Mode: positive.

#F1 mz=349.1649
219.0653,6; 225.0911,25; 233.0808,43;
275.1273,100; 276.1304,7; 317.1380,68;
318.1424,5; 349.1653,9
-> Ion formula C19H25O6+; adduct and structure open. May be an in-source fragment. Retention 901 s.
Annotated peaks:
  349.1653: C19H25O6+ precursor
  317.1380: C18H21O5+ (loss of CH4O)
  275.1273: C16H19O4+ (loss of C3H6O2)
  233.0808: C13H13O4+
  219.0653: C12H11O4+

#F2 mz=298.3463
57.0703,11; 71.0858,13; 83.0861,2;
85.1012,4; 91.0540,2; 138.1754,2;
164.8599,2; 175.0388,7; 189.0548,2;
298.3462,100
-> Ion formula C20H44N+; adduct and structure open. Class: Organonitrogen compounds. Retention 904 s.
Annotated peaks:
  298.3462: C20H44N+ precursor
  85.1012: C6H13+
  83.0861: C6H11+
  71.0858: C5H11+
  57.0703: C4H9+

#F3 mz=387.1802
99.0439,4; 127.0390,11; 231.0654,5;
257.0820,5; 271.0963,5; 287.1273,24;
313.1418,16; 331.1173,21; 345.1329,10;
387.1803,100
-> Likely formula C22H26O6 ([M+H]+, ion C22H27O6+). Retention 905 s.
Annotated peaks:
  387.1803: C22H27O6+ precursor
  345.1329: C19H21O6+ (loss of C3H6)
  331.1173: C18H19O6+ (loss of C4H8)
  313.1418: C19H21O4+ (loss of C3H6O2)
  287.1273: C17H19O4+
  271.0963: C16H15O4+
  257.0820: C15H13O4+
  231.0654: C13H11O4+
  127.0390: C6H7O3+
  99.0439: C5H7O2+

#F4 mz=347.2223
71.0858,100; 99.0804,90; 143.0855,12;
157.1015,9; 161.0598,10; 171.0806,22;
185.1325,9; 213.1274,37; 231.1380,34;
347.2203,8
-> Ion formula C21H31O4+; adduct and structure open. Retention 906 s.
Annotated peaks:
  347.2203: C21H31O4+ precursor
  231.1380: C15H19O2+
  213.1274: C15H17O+
  185.1325: C14H17+
  171.0806: C12H11O+
  161.0598: C10H9O2+
  157.1015: C12H13+
  143.0855: C11H11+
  99.0804: C6H11O+
  71.0858: C5H11+

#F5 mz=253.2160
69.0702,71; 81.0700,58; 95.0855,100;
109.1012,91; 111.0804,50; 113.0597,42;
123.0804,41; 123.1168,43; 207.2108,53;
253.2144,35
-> Ion formula C16H29O2+; adduct and structure open. Retention 908 s.
Annotated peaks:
  253.2144: C16H29O2+ precursor
  207.2108: C15H27+ (loss of CH2O2)
  123.1168: C9H15+
  123.0804: C8H11O+
  113.0597: C6H9O2+
  111.0804: C7H11O+
  109.1012: C8H13+
  95.0855: C7H11+
  81.0700: C6H9+
  69.0702: C5H9+

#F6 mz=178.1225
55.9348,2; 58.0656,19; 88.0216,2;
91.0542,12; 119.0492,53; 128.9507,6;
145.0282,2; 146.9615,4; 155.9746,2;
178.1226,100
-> Ion formula C11H16NO+; adduct and structure open. Retention 913 s.
Chance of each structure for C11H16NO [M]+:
  34% (3-formylphenyl)methyl-trimethylazanium, C[N+](C)(C)Cc1cccc(C=O)c1
  27% (2-formylphenyl)methyl-trimethylazanium, C[N+](C)(C)Cc1ccccc1C=O
  16% trimethyl(phenacyl)azanium, C[N+](C)(C)CC(=O)c1ccccc1
  4% (4-formylphenyl)methyl-trimethylazanium, C[N+](C)(C)Cc1ccc(C=O)cc1
  19% none of these
Annotated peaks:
  178.1226: C11H16NO+ precursor
  119.0492: C8H7O+ (loss of C3H9N)
  91.0542: C7H7+ (loss of C4H9NO)
  58.0656: C3H8N+

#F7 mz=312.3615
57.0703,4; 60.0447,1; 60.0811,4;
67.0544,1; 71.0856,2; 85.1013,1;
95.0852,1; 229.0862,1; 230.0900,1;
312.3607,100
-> Ion formula C21H46N+; adduct and structure open. Retention 914 s.
Chance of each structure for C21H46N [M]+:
  33% trimethyl(octadecyl)azanium, CCCCCCCCCCCCCCCCCC[N+](C)(C)C
  67% none of these
Annotated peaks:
  312.3607: C21H46N+ precursor
  85.1013: C6H13+
  71.0856: C5H11+
  60.0811: C3H10N+
  57.0703: C4H9+

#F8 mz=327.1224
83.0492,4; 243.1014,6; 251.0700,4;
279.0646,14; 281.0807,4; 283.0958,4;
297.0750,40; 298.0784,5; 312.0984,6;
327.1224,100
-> Ion formula C19H19O5+; adduct and structure open. Retention 921 s.
Annotated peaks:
  327.1224: C19H19O5+ precursor
  312.0984: C18H16O5+•
  297.0750: C17H13O5+ (loss of C2H6)
  283.0958: C17H15O4+ (loss of C2H4O)
  281.0807: C17H13O4+ (loss of C2H6O)
  279.0646: C17H11O4+ (loss of C2H8O)
  251.0700: C16H11O3+ (loss of C3H8O2)
  243.1014: C15H15O3+ (loss of C4H4O2)
  83.0492: C5H7O+

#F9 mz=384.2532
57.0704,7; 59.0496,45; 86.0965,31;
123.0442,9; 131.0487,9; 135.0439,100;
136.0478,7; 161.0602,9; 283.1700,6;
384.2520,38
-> C24H33NO3, [M+H]+: guineensine or an isomer (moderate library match). CC(C)CNC(=O)C=CC=CCCCCCCC=Cc1ccc2c(c1)OCO2 Chain isomers are possible. (Organoheterocyclic compounds > Benzodioxoles). Retention 922 s.
Annotated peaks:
  384.2520: C24H34NO3+ precursor
  283.1700: C19H23O2+
  161.0602: C10H9O2+
  135.0439: C8H7O2+
  131.0487: C9H7O+
  123.0442: C7H7O2+
  86.0965: C5H12N+
  57.0704: C4H9+

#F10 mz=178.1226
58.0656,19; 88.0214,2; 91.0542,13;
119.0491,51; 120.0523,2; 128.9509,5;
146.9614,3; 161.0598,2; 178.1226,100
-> Ion formula C11H16NO+; adduct and structure open. Class: Benzene and substituted derivatives. Retention 925 s.
Chance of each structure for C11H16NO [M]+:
  34% (3-formylphenyl)methyl-trimethylazanium, C[N+](C)(C)Cc1cccc(C=O)c1
  27% (2-formylphenyl)methyl-trimethylazanium, C[N+](C)(C)Cc1ccccc1C=O
  16% trimethyl(phenacyl)azanium, C[N+](C)(C)CC(=O)c1ccccc1
  4% (4-formylphenyl)methyl-trimethylazanium, C[N+](C)(C)Cc1ccc(C=O)cc1
  19% none of these
Annotated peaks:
  178.1226: C11H16NO+ precursor
  119.0491: C8H7O+ (loss of C3H9N)
  91.0542: C7H7+ (loss of C4H9NO)
  58.0656: C3H8N+

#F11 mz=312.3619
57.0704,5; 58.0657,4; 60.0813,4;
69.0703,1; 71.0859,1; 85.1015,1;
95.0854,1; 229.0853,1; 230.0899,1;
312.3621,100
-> Ion formula C21H46N+; adduct and structure open. Retention 925 s.
Chance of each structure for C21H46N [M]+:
  30% trimethyl(octadecyl)azanium, CCCCCCCCCCCCCCCCCC[N+](C)(C)C
  70% none of these
Annotated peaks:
  312.3621: C21H46N+ precursor
  85.1015: C6H13+
  71.0859: C5H11+
  69.0703: C5H9+
  60.0813: C3H10N+
  58.0657: C3H8N+
  57.0704: C4H9+

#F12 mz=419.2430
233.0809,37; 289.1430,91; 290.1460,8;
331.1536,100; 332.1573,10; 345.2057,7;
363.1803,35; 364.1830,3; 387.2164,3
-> Likely formula C24H34O6 ([M+H]+, ion C24H35O6+). Class: Benzopyrans. Retention 926 s.
Annotated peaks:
  363.1803: C20H27O6+ (loss of C4H8)
  345.2057: C21H29O4+ (loss of C3H6O2)
  331.1536: C19H23O5+ (loss of C5H12O)
  289.1430: C17H21O4+
  233.0809: C13H13O4+

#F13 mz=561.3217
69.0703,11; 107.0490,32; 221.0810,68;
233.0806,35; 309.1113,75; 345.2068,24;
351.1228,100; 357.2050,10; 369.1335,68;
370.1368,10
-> Likely formula C35H44O6 ([M+H]+, ion C35H45O6+). Retention 929 s.
Chance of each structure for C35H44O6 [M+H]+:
  29% Brasiliensophyllic acid b, C=C(C)C1CC(CC2(CC=C(C)C)C(=O)C3=C(OC(C)C(C)C3=O)C(C(CC(=O)O)c3ccccc3)=C2O)C1(C)C
  22% C=C(C)C(CC=C(C)C)CC1(CC=C(C)C)C(=O)C(C(CC(=O)O)c2ccccc2)=C(O)C2=C1OC(C)C(C)C2=O
  49% none of these
Annotated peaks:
  369.1335: C21H21O6+
  357.2050: C22H29O4+
  351.1228: C21H19O5+
  345.2068: C21H29O4+
  309.1113: C19H17O4+
  233.0806: C13H13O4+
  221.0810: C12H13O4+
  107.0490: C7H7O+
  69.0703: C5H9+

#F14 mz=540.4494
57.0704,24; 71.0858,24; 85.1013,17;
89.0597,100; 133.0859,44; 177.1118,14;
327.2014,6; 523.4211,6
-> Likely formula C28H58O8 ([M+NH4]+, ion C28H62NO8+). Retention 932 s.
Chance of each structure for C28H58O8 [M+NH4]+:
  48% CCCCCCCCCCCCCCOCCOCCOCCOCCOCCOCCOCCO
  52% none of these
Annotated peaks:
  523.4211: C28H59O8+ (loss of NH3)
  327.2014: C14H31O8+
  85.1013: C6H13+
  71.0858: C5H11+
  57.0704: C4H9+

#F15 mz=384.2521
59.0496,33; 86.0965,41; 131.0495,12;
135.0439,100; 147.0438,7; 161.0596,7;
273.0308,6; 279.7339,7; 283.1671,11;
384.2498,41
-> [M+H]+ of C24H33NO3. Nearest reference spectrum guineensine, CC(C)CNC(=O)C=CC=CCCCCCCC=Cc1ccc2c(c1)OCO2; the fit is partial, so an isomer is as likely. The spectrum does not place double bonds or branches. Retention 933 s.
Annotated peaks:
  384.2498: C24H34NO3+ precursor
  161.0596: C10H9O2+
  135.0439: C8H7O2+
  131.0495: C9H7O+
  86.0965: C5H12N+

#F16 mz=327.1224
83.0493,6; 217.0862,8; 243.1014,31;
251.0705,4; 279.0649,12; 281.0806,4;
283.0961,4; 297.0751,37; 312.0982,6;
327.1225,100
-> Tentative composition C19H19O5+. Retention 933 s.
Annotated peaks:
  327.1225: C19H19O5+ precursor
  312.0982: C18H16O5+•
  297.0751: C17H13O5+ (loss of C2H6)
  283.0961: C17H15O4+ (loss of C2H4O)
  281.0806: C17H13O4+ (loss of C2H6O)
  279.0649: C17H11O4+ (loss of C2H8O)
  251.0705: C16H11O3+ (loss of C3H8O2)
  243.1014: C15H15O3+ (loss of C4H4O2)
  217.0862: C13H13O3+
  83.0493: C5H7O+

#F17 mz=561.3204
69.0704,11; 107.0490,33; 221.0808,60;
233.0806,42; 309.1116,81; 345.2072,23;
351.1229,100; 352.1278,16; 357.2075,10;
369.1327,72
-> Likely formula C35H44O6 ([M+H]+, ion C35H45O6+). Class: Phenylpropanoic acids. Retention 943 s.
Chance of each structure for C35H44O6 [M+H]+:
  29% Brasiliensophyllic acid b, C=C(C)C1CC(CC2(CC=C(C)C)C(=O)C3=C(OC(C)C(C)C3=O)C(C(CC(=O)O)c3ccccc3)=C2O)C1(C)C
  22% C=C(C)C(CC=C(C)C)CC1(CC=C(C)C)C(=O)C(C(CC(=O)O)c2ccccc2)=C(O)C2=C1OC(C)C(C)C2=O
  49% none of these
Annotated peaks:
  369.1327: C21H21O6+
  357.2075: C22H29O4+
  351.1229: C21H19O5+
  345.2072: C21H29O4+
  309.1116: C19H17O4+
  233.0806: C13H13O4+
  221.0808: C12H13O4+
  107.0490: C7H7O+
  69.0704: C5H9+

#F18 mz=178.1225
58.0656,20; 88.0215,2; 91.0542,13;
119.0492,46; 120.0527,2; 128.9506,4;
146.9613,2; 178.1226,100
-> Ion formula C11H16NO+; adduct and structure open. Class: Benzene and substituted derivatives. Retention 946 s.
Chance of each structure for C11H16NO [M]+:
  34% (3-formylphenyl)methyl-trimethylazanium, C[N+](C)(C)Cc1cccc(C=O)c1
  27% (2-formylphenyl)methyl-trimethylazanium, C[N+](C)(C)Cc1ccccc1C=O
  16% trimethyl(phenacyl)azanium, C[N+](C)(C)CC(=O)c1ccccc1
  4% (4-formylphenyl)methyl-trimethylazanium, C[N+](C)(C)Cc1ccc(C=O)cc1
  19% none of these
Annotated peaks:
  178.1226: C11H16NO+ precursor
  119.0492: C8H7O+ (loss of C3H9N)
  91.0542: C7H7+ (loss of C4H9NO)
  58.0656: C3H8N+

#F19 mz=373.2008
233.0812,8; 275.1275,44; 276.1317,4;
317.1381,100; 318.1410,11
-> Likely formula C22H28O5 ([M+H]+, ion C22H29O5+). Class: Coumarins and derivatives. Retention 952 s.
Chance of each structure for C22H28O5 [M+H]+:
  20% Mammea B/BA, CCCc1cc(=O)oc2c(C(=O)CC(C)C)c(O)c(CC=C(C)C)c(O)c12
  9% Dihydrocostatolide, CCCc1cc(=O)oc2c3c(c4c(c12)OC(C)(C)CC4)OC(C)C(C)C3O
  8% Isomammein, CCCc1cc(=O)oc2c(CC=C(C)C)c(O)c(C(=O)CC(C)C)c(O)c12
  4% CCCC1CC(=O)Oc2c(CC=C(C)C)c(O)c3c(c21)OC(C)C(C)C3=O
  59% none of these
Annotated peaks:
  317.1381: C18H21O5+ (loss of C4H8)
  275.1275: C16H19O4+ (loss of C6H10O)
  233.0812: C13H13O4+

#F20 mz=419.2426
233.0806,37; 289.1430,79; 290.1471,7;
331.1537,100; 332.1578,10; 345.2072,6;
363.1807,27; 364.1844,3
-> Likely formula C24H34O6 ([M+H]+, ion C24H35O6+). Class: Benzopyrans. Retention 954 s.
Annotated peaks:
  363.1807: C20H27O6+ (loss of C4H8)
  345.2072: C21H29O4+ (loss of C3H6O2)
  331.1537: C19H23O5+ (loss of C5H12O)
  289.1430: C17H21O4+
  233.0806: C13H13O4+

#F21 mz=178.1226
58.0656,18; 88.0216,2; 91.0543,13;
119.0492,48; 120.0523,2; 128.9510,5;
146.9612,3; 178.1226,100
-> Ion formula C11H16NO+; adduct and structure open. Class: Benzene and substituted derivatives. Retention 957 s.
Chance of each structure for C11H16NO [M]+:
  34% (3-formylphenyl)methyl-trimethylazanium, C[N+](C)(C)Cc1cccc(C=O)c1
  27% (2-formylphenyl)methyl-trimethylazanium, C[N+](C)(C)Cc1ccccc1C=O
  16% trimethyl(phenacyl)azanium, C[N+](C)(C)CC(=O)c1ccccc1
  4% (4-formylphenyl)methyl-trimethylazanium, C[N+](C)(C)Cc1ccc(C=O)cc1
  19% none of these
Annotated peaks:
  178.1226: C11H16NO+ precursor
  119.0492: C8H7O+ (loss of C3H9N)
  91.0543: C7H7+ (loss of C4H9NO)
  58.0656: C3H8N+

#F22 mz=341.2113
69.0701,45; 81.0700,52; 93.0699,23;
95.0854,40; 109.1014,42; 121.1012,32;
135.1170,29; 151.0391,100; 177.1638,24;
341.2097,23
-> Ion formula C22H29O3+; adduct and structure open. Class: Prenol lipids. Retention 965 s.
Annotated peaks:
  341.2097: C22H29O3+ precursor
  177.1638: C13H21+
  151.0391: C8H7O3+
  135.1170: C10H15+
  121.1012: C9H13+
  109.1014: C8H13+
  95.0854: C7H11+
  93.0699: C7H9+
  81.0700: C6H9+
  69.0701: C5H9+

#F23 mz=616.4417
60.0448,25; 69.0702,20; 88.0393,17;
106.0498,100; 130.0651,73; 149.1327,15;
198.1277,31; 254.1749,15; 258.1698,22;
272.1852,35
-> Ion formula C33H62NO9+; adduct and structure open. Class: Carboxylic acids and derivatives. Retention 966 s.
Annotated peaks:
  272.1852: C14H26NO4+
  258.1698: C13H24NO4+
  254.1749: C14H24NO3+
  198.1277: C14H16N+
  149.1327: C11H17+
  130.0651: C9H8N+
  106.0498: C3H8NO3+
  88.0393: C3H6NO2+
  69.0702: C5H9+
  60.0448: C2H6NO+

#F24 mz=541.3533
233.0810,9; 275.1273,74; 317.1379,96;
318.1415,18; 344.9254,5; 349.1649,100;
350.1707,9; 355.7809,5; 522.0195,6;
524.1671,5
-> Likely formula C33H48O6 ([M+H]+, ion C33H49O6+). Retention 967 s.
Chance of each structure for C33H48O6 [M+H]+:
  9% C=C(C)C(CC=C(C)C)CC1(CC=C(C)C)C(=O)C(C(CCC)CC(=O)OC)=C(O)C2=C1OC(C)C(C)C2=O
  3% C=C(C)C1CC(CC2(CC=C(C)C)C(=O)C(C(CCC)CC(=O)OC)=C3OC(C)C(C)C(=O)C3=C2O)C1(C)C (in silico)
  3% C=C(C)CCC(CC1(CC=C(C)C)C(=O)C(C(CCC)CC(=O)OC)=C2OC(C)C(C)C(=O)C2=C1O)C(=C)C (in silico)
  85% none of these
Annotated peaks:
  349.1649: C19H25O6+
  317.1379: C18H21O5+
  275.1273: C16H19O4+
  233.0810: C13H13O4+

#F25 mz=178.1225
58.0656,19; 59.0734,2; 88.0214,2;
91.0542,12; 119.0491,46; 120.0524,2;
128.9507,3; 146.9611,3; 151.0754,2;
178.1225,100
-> Ion formula C11H16NO+; adduct and structure open. Class: Benzene and substituted derivatives. Retention 969 s.
Chance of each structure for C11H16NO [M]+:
  34% (3-formylphenyl)methyl-trimethylazanium, C[N+](C)(C)Cc1cccc(C=O)c1
  27% (2-formylphenyl)methyl-trimethylazanium, C[N+](C)(C)Cc1ccccc1C=O
  16% trimethyl(phenacyl)azanium, C[N+](C)(C)CC(=O)c1ccccc1
  4% (4-formylphenyl)methyl-trimethylazanium, C[N+](C)(C)Cc1ccc(C=O)cc1
  19% none of these
Annotated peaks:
  178.1225: C11H16NO+ precursor
  119.0491: C8H7O+ (loss of C3H9N)
  91.0542: C7H7+ (loss of C4H9NO)
  58.0656: C3H8N+

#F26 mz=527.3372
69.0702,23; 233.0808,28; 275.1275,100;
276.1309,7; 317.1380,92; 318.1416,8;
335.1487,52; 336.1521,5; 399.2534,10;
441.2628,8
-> Likely formula C32H46O6 ([M+H]+, ion C32H47O6+). Retention 969 s.
Chance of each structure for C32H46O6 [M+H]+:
  48% C=C(C)C(CC=C(C)C)CC1(CC=C(C)C)C(=O)C2=C(OC(C)C(C)C2=O)C(C(CCC)CC(=O)O)=C1O
  16% C=C(C)C1C(CC2(CC=C(C)C)C(=O)C(C(CCC)CC(=O)O)=C3OC(C)(C)CC(=O)C3=C2O)CC1(C)C
  12% C=C(C)CCC(CC1(CC=C(C)C)C(=O)C(C(CCC)CC(=O)O)=C(O)C2=C1OC(C)C(C)C2=O)C(=C)C
  5% C=C(C)C1CC(CC2(CC=C(C)C)C(=O)C3=C(OC(C)C(C)C3=O)C(C(CCC)CC(=O)O)=C2O)C1(C)C
  19% none of these
Annotated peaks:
  441.2628: C27H37O5+ (loss of C5H10O)
  399.2534: C25H35O4+
  335.1487: C18H23O6+
  317.1380: C18H21O5+
  275.1275: C16H19O4+
  233.0808: C13H13O4+
  69.0702: C5H9+

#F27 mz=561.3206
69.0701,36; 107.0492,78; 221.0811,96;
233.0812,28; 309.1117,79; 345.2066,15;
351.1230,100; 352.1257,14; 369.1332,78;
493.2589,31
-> Likely formula C35H44O6 ([M+H]+, ion C35H45O6+). Retention 978 s.
Chance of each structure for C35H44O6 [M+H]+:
  29% Brasiliensophyllic acid b, C=C(C)C1CC(CC2(CC=C(C)C)C(=O)C3=C(OC(C)C(C)C3=O)C(C(CC(=O)O)c3ccccc3)=C2O)C1(C)C
  22% C=C(C)C(CC=C(C)C)CC1(CC=C(C)C)C(=O)C(C(CC(=O)O)c2ccccc2)=C(O)C2=C1OC(C)C(C)C2=O
  49% none of these
Annotated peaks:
  493.2589: C30H37O6+ (loss of C5H8)
  369.1332: C21H21O6+
  351.1230: C21H19O5+
  345.2066: C21H29O4+
  309.1117: C19H17O4+
  233.0812: C13H13O4+
  221.0811: C12H13O4+
  107.0492: C7H7O+
  69.0701: C5H9+

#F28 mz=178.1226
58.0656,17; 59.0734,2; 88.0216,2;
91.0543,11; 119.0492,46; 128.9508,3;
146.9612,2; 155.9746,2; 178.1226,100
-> Ion formula C11H16NO+; adduct and structure open. Retention 979 s.
Chance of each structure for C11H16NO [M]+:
  34% (3-formylphenyl)methyl-trimethylazanium, C[N+](C)(C)Cc1cccc(C=O)c1
  27% (2-formylphenyl)methyl-trimethylazanium, C[N+](C)(C)Cc1ccccc1C=O
  16% trimethyl(phenacyl)azanium, C[N+](C)(C)CC(=O)c1ccccc1
  4% (4-formylphenyl)methyl-trimethylazanium, C[N+](C)(C)Cc1ccc(C=O)cc1
  19% none of these
Annotated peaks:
  178.1226: C11H16NO+ precursor
  119.0492: C8H7O+ (loss of C3H9N)
  91.0543: C7H7+ (loss of C4H9NO)
  58.0656: C3H8N+

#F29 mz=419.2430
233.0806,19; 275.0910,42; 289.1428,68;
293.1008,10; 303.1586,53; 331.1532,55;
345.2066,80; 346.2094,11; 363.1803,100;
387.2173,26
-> Likely formula C24H34O6 ([M+H]+, ion C24H35O6+). Class: Benzopyrans. Retention 985 s.
Annotated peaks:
  387.2173: C23H31O5+ (loss of CH4O)
  363.1803: C20H27O6+ (loss of C4H8)
  345.2066: C21H29O4+ (loss of C3H6O2)
  331.1532: C19H23O5+ (loss of C5H12O)
  303.1586: C18H23O4+
  293.1008: C15H17O6+
  289.1428: C17H21O4+
  275.0910: C15H15O5+
  233.0806: C13H13O4+

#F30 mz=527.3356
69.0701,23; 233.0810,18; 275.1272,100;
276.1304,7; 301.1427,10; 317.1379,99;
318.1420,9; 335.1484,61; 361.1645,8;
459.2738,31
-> Likely formula C32H46O6 ([M+H]+, ion C32H47O6+). Retention 987 s.
Chance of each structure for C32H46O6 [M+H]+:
  48% C=C(C)C(CC=C(C)C)CC1(CC=C(C)C)C(=O)C2=C(OC(C)C(C)C2=O)C(C(CCC)CC(=O)O)=C1O
  16% C=C(C)C1C(CC2(CC=C(C)C)C(=O)C(C(CCC)CC(=O)O)=C3OC(C)(C)CC(=O)C3=C2O)CC1(C)C
  12% C=C(C)CCC(CC1(CC=C(C)C)C(=O)C(C(CCC)CC(=O)O)=C(O)C2=C1OC(C)C(C)C2=O)C(=C)C
  5% C=C(C)C1CC(CC2(CC=C(C)C)C(=O)C3=C(OC(C)C(C)C3=O)C(C(CCC)CC(=O)O)=C2O)C1(C)C
  19% none of these
Annotated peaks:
  459.2738: C27H39O6+ (loss of C5H8)
  361.1645: C20H25O6+
  335.1484: C18H23O6+
  317.1379: C18H21O5+
  301.1427: C18H21O4+
  275.1272: C16H19O4+
  233.0810: C13H13O4+
  69.0701: C5H9+

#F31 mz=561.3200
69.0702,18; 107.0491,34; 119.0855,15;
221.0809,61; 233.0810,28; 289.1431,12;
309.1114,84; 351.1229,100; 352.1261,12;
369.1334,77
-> Likely formula C35H44O6 ([M+H]+, ion C35H45O6+). Class: Phenylpropanoic acids. Retention 988 s.
Chance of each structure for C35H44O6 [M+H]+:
  29% Brasiliensophyllic acid b, C=C(C)C1CC(CC2(CC=C(C)C)C(=O)C3=C(OC(C)C(C)C3=O)C(C(CC(=O)O)c3ccccc3)=C2O)C1(C)C
  22% C=C(C)C(CC=C(C)C)CC1(CC=C(C)C)C(=O)C(C(CC(=O)O)c2ccccc2)=C(O)C2=C1OC(C)C(C)C2=O
  49% none of these
Annotated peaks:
  369.1334: C21H21O6+
  351.1229: C21H19O5+
  309.1114: C19H17O4+
  289.1431: C17H21O4+
  233.0810: C13H13O4+
  221.0809: C12H13O4+
  119.0855: C9H11+
  107.0491: C7H7O+
  69.0702: C5H9+

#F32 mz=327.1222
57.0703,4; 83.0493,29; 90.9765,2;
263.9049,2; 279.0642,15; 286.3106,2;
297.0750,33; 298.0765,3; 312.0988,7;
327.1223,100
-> Tentative composition C19H19O5+. Retention 989 s.
Annotated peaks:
  327.1223: C19H19O5+ precursor
  312.0988: C18H16O5+•
  297.0750: C17H13O5+ (loss of C2H6)
  279.0642: C17H11O4+ (loss of C2H8O)
  83.0493: C5H7O+
  57.0703: C4H9+

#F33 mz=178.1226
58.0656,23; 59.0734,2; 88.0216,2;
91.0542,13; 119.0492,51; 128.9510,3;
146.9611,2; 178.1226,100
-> Ion formula C11H16NO+; adduct and structure open. Retention 991 s.
Chance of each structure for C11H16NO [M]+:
  34% (3-formylphenyl)methyl-trimethylazanium, C[N+](C)(C)Cc1cccc(C=O)c1
  27% (2-formylphenyl)methyl-trimethylazanium, C[N+](C)(C)Cc1ccccc1C=O
  16% trimethyl(phenacyl)azanium, C[N+](C)(C)CC(=O)c1ccccc1
  4% (4-formylphenyl)methyl-trimethylazanium, C[N+](C)(C)Cc1ccc(C=O)cc1
  19% none of these
Annotated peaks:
  178.1226: C11H16NO+ precursor
  119.0492: C8H7O+ (loss of C3H9N)
  91.0542: C7H7+ (loss of C4H9NO)
  58.0656: C3H8N+

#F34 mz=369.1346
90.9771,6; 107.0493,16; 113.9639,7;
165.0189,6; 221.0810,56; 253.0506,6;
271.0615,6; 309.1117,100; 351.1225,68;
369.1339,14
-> Likely formula C21H20O6 ([M+H]+, ion C21H21O6+). Retention 999 s.
Annotated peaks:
  369.1339: C21H21O6+ precursor
  351.1225: C21H19O5+ (loss of H2O)
  309.1117: C19H17O4+ (loss of C2H4O2)
  271.0615: C15H11O5+ (loss of C6H10O)
  253.0506: C15H9O4+
  221.0810: C12H13O4+
  165.0189: C8H5O4+
  107.0493: C7H7O+

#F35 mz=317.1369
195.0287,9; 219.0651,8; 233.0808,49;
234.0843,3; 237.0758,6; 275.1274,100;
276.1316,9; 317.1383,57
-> Likely formula C18H20O5 ([M+H]+, ion C18H21O5+). Retention 1001 s.
Annotated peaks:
  317.1383: C18H21O5+ precursor
  275.1274: C16H19O4+ (loss of C2H2O)
  237.0758: C12H13O5+ (loss of C6H8)
  233.0808: C13H13O4+ (loss of C5H8O)
  219.0651: C12H11O4+ (loss of C6H10O)
  195.0287: C9H7O5+

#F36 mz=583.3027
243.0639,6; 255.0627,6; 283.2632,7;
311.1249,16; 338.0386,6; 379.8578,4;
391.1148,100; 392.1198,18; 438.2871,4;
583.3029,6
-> Likely formula C35H44O6 ([M+Na]+, ion C35H44NaO6+). Retention 1002 s.
Annotated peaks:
  583.3029: C35H44NaO6+ precursor
  391.1148: C21H20NaO6+
  311.1249: C17H20NaO4+
  283.2632: C18H35O2+
  255.0627: C13H12NaO4+

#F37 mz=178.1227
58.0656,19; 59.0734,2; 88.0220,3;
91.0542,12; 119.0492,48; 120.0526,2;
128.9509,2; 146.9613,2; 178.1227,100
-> Ion formula C11H16NO+; adduct and structure open. Class: Benzene and substituted derivatives. Retention 1003 s.
Chance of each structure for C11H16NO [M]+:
  34% (3-formylphenyl)methyl-trimethylazanium, C[N+](C)(C)Cc1cccc(C=O)c1
  27% (2-formylphenyl)methyl-trimethylazanium, C[N+](C)(C)Cc1ccccc1C=O
  16% trimethyl(phenacyl)azanium, C[N+](C)(C)CC(=O)c1ccccc1
  4% (4-formylphenyl)methyl-trimethylazanium, C[N+](C)(C)Cc1ccc(C=O)cc1
  19% none of these
Annotated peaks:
  178.1227: C11H16NO+ precursor
  119.0492: C8H7O+ (loss of C3H9N)
  91.0542: C7H7+ (loss of C4H9NO)
  58.0656: C3H8N+

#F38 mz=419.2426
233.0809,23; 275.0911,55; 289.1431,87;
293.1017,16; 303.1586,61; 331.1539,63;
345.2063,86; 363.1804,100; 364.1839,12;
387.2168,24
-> Likely formula C24H34O6 ([M+H]+, ion C24H35O6+). Retention 1010 s.
Annotated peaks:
  387.2168: C23H31O5+ (loss of CH4O)
  363.1804: C20H27O6+ (loss of C4H8)
  345.2063: C21H29O4+ (loss of C3H6O2)
  331.1539: C19H23O5+ (loss of C5H12O)
  303.1586: C18H23O4+
  293.1017: C15H17O6+
  289.1431: C17H21O4+
  275.0911: C15H15O5+
  233.0809: C13H13O4+

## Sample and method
Acquired on: Q-Exactive plus
Run type: standard
Method: MS1 resolution 17K, TOP8
Dose: concentration level 1
Material: NIH standard mixture
Project: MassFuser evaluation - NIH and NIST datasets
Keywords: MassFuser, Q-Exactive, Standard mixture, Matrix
